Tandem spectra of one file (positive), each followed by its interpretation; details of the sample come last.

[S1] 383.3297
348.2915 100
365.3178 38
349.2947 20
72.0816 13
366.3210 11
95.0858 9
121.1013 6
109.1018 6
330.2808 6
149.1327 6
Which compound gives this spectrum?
Fragment formulas: 365.3178 C22H41N2O2+, 348.2915 C22H38NO2+, 72.0816 C4H10N+. C22H43N2O3+; most likely C22H42N2O3 as [M+H]+. No structure assigned. tR 301 s.

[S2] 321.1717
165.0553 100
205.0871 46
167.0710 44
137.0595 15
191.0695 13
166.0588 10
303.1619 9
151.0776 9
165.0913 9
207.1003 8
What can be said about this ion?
Assigned ions: 205.0871 C12H13O3+, 167.0710 C9H11O3+, 165.0553 C9H9O3+. Ion formula probably C18H25O5+. tR 313 s.

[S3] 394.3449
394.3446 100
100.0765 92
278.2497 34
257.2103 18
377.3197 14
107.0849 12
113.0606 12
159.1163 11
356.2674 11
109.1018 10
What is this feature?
C23H44N3O2+; most likely C23H43N3O2 as [M+H]+. No structure assigned. tR 318 s.
Structure candidates for C23H43N3O2 [M+H]+, most likely first: CCCCCC=CCC=CCCCC(=O)NCCCCNCCCNC(C)=O (in silico): 14% | something else: 86%

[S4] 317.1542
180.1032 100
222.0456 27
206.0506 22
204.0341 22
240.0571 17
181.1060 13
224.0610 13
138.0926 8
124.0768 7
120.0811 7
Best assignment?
Unassigned. tR 328 s.

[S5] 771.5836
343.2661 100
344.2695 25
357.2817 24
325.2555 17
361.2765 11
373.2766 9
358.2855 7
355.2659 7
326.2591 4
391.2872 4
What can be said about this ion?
Not annotated. tR 346 s.

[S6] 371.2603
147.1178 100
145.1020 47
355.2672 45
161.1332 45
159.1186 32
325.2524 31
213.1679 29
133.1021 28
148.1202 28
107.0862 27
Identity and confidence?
Main product ions: 147.1178 C11H15+, 145.1020 C11H13+. Level 3: related to the [M+H-H2O]+ ion of 9-acetyl-17-hydroxy-10,14-dimethyl-20-oxahexacyclo[11.9.0.0<2,10>.0<4,9>.0<14, 19>.0<19,21>]docosane, CC(=O)C12CCCCC1CC1C3CC4OC45CC(O)CCC5(C)C3CCC12C, with +O -CH2 (+1.9793 Da). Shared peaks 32, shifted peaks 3. That gives C24H35O3+. The scaffold is a hypothesis. tR 351 s.

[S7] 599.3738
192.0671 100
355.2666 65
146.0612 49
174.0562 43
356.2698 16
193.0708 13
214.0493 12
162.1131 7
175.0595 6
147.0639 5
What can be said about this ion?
Main product ions: 355.2666 C24H35O2+, 214.0493 C12H8NO3+, 192.0671 C10H10NO3+, 174.0562 C10H8NO2+, 162.1131 C7H16NO3+, 146.0612 C9H8NO+. C34H51N2O7+; most likely C34H47NO7 as [M+NH4]+. No structure assigned. Likely class: Steroids and steroid derivatives. tR 373 s.
Structure candidates for C34H47NO7 [M+NH4]+, most likely first: CC(CCC(=O)O)C1CCC2C3C(O)CC4CC(OC(=O)CC5C(=O)Nc6ccccc65)CCC4(C)C3CC(O)C12C (in silico): 15% | something else: 85%

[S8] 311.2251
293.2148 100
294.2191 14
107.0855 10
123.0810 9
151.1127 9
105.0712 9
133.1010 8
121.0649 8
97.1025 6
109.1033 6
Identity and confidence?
Assigned ions: 293.2148 C18H29O3+, 151.1127 C10H15O+, 123.0810 C8H11O+, 107.0855 C8H11+. Ion formula probably C18H31O4+. tR 383 s.

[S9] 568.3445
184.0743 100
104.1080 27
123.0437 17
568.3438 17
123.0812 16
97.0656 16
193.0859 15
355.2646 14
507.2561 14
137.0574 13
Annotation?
Main product ions: 123.0812 C8H11O+, 104.1080 C5H14NO+, 97.0656 C6H9O+. Lipid: LPC 22:6 (C30H50NO7P, [M+H]+). tR 388 s.

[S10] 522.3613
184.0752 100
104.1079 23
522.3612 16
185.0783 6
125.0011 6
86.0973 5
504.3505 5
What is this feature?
Fragment formulas: 504.3505 C26H51NO6P+, 125.0011 C2H6O4P+, 104.1079 C5H14NO+, 86.0973 C5H12N+. Composition C26H53NO7P+; not identified further. Likely class: Glycerophospholipids. tR 408 s.

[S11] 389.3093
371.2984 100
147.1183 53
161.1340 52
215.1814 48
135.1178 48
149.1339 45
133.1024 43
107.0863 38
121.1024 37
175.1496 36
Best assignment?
Main product ions: 371.2984 C25H39O2+, 147.1183 C11H15+. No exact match. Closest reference: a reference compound, CC(CCC(=O)O)C1CCC2C3CCC4C(O)C(O)CCC4(C)C3CCC12C ([M+H-H2O]+ 375.2894), shifted by +14.0157 (+CH2). 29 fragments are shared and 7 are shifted. Ion formula C25H41O3+. Reads as one more CH2 (methylated form or homolog). The link is tentative. tR 418 s.

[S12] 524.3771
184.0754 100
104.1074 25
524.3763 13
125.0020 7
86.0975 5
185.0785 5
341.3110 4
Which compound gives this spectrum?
Composition C26H55NO7P+; not identified further. Likely class: Glycerophospholipids. tR 439 s.

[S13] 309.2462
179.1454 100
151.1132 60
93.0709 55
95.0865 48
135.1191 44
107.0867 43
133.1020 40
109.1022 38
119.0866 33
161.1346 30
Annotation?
Peaks explained: 179.1454 C12H19O+, 151.1132 C10H15O+, 135.1191 C10H15+, 107.0867 C8H11+, 95.0865 C7H11+, 93.0709 C7H9+. Composition C19H33O3+; not identified further. tR 460 s.

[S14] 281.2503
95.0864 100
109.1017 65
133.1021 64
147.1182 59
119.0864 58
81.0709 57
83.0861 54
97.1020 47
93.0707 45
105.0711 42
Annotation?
Fragments: 109.1017 C8H13+, 95.0864 C7H11+. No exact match. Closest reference: 16-hydroxypalmitic acid, O=C(O)CCCCCCCCCCCCCCCO ([M+H-H2O]+ 255.2319), shifted by +26.0157 (+C2H2). (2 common, 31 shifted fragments) That gives C18H33O2+. Likely change: C2H2 more (two carbons and a double bond). The link is tentative. tR 482 s.

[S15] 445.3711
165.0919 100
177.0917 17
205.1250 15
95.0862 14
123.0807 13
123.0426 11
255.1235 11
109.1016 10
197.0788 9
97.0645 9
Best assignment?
Assigned ions: 177.0917 C11H13O2+, 165.0919 C10H13O2+. Ion formula probably C29H49O3+. Likely class: Prenol lipids. tR 495 s.

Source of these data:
Organism: Mus musculus
Instrument: maXis
Preparation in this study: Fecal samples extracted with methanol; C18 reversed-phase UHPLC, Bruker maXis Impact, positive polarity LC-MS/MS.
Material: feces
Method: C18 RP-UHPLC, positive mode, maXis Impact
Extract: methanol
Project: SEED Mouse Fecal
Repository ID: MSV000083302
